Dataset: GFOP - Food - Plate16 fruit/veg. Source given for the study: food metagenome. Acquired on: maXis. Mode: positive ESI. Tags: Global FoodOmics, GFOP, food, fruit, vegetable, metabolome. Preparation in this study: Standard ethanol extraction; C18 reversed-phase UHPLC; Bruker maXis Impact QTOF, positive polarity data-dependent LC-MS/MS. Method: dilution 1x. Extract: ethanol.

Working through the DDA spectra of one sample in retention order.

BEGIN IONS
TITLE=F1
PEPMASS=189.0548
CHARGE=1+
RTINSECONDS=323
131.0493 100 C9H7O+ (C2H2O2 lost)
103.0545 54 C8H7+ (C3H2O3 lost)
105.0442 21
189.0543 11 C11H9O3+ precursor
95.0493 10
104.0574 9
147.0327 8
102.0458 8
132.0517 7
129.0228 5
165.0437 5
77.0400 5
105.0699 4
131.0824 3
133.0636 3
146.0373 3
129.0688 3
145.0185 3
151.0253 3
177.0461 3
145.1010 2
130.0730 2
END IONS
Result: Ion formula C11H9O3+; adduct and structure open. May be an in-source fragment. (p = 0.97)

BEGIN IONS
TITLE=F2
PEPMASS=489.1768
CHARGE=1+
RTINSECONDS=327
229.0972 100 C13H13N2O2+
257.0919 62 C14H13N2O3+
199.0866 45 C12H11N2O+
173.0708 43 C10H9N2O+
171.0912 36 C11H11N2+
399.1817 33 C24H23N4O2+ (C2H2O4 lost)
169.0763 27 C11H9N2+
211.0862 19 C13H11N2O+
183.0921 19 C12H11N2+
230.0994 14
185.1067 14 C12H13N2+
233.0919 13 C12H13N2O3+
258.0953 11
243.0762 10 C13H11N2O3+
400.1847 8
200.0896 7
427.1759 7 C25H23N4O3+ (CH2O3 lost)
339.1609 7 C22H19N4+
174.0741 6
213.1017 6 C13H13N2O+
184.0966 5
172.0943 5
END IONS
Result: Likely formula C26H24N4O6 ([M+H]+, ion C26H25N4O6+). Class: Carboxylic acids and derivatives. (p = 0.93).
Chance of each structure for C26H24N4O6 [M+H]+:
  CC(=O)OC(C)c1nc2ccccc2c(=O)n1C1CC2(OC1=O)c1ccccc1N1C(=O)C(C)NC12 (in silico) (13%)
  Nortryptoquivalone, CC(C)C(=O)c1nc2ccccc2c(=O)n1C1CC2(OC1=O)c1ccccc1N1C(=O)C(C)N(O)C12 (6%)
  other (81%)

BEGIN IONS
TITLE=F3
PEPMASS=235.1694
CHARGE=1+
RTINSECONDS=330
161.1325 100 C12H17+ (C3H6O2 lost)
178.1230 79
105.0704 70 C8H9+
119.0854 69 C9H11+
133.1012 50 C10H13+
107.0856 31 C8H11+
147.1155 27
177.0544 25
163.0385 24
159.1167 24 C12H15+ (C3H8O2 lost)
136.1112 23
159.0443 22
121.1002 21
93.0699 20 C7H9+
91.0541 19 C7H7+
148.0753 17
131.0842 16
149.0598 15 C9H9O2+ (C6H14 lost)
109.0646 13 C7H9O+
131.0491 12
145.1003 11 C11H13+ (C4H10O2 lost)
157.1007 11 C12H13+ (C3H10O2 lost)
END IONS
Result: Ion formula C15H23O2+; adduct and structure open. Class: Prenol lipids. (p = 1.00)

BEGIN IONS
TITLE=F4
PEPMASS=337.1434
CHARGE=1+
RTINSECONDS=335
215.0341 100 C12H7O4+
107.0859 45 C8H11+
203.0328 40
337.1426 28 C21H21O4+ precursor
324.1956 27
135.1160 23 C10H15+
187.0394 15 C11H7O3+
144.0812 11
121.1008 11 C9H13+
216.0382 11
109.0998 9
159.0445 9 C10H7O2+
229.0475 8
171.0417 8
145.1013 8 C11H13+
93.0703 7 C7H9+
105.0697 7 C8H9+
159.1170 7 C12H15+
147.0440 7 C9H7O2+
91.0553 7
147.1179 7
335.2168 7
END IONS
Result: Ion formula C21H21O4+; adduct and structure open. (p = 1.00)

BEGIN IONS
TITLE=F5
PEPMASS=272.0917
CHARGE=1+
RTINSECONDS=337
257.0684 100 C14H11NO4+•
272.0918 92 C15H14NO4+ precursor
229.0731 21 C13H11NO3+•
258.0714 13
214.0497 11 C12H8NO3+ (C3H6O lost)
244.0971 5 C14H14NO3+ (CO lost)
201.0789 4
228.0660 4
149.0592 3
230.0777 3
200.0708 2
END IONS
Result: Likely formula C15H13NO4 ([M+H]+, ion C15H14NO4+). (p = 0.98).
Chance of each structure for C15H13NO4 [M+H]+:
  6,8-dimethoxy-3-methyl-9H-carbazole-1,4-dione, COc1cc(OC)c2[nH]c3c(c2c1)C(=O)C(C)=CC3=O (10%)
  5,7-dimethoxy-3-methyl-9H-carbazole-1,4-dione, COc1cc(OC)c2c3c([nH]c2c1)C(=O)C=C(C)C3=O (7%)
  3,6-dimethoxy-2-methyl-9H-carbazole-1,4-dione, COC1=C(C)C(=O)c2[nH]c3ccc(OC)cc3c2C1=O (4%)
  8-hydroxy-3,7-dimethoxy-4-methylindeno[1,2-b]pyridin-5-one, COc1cc2c(cc1O)-c1ncc(OC)c(C)c1C2=O (3%)
  other (76%)
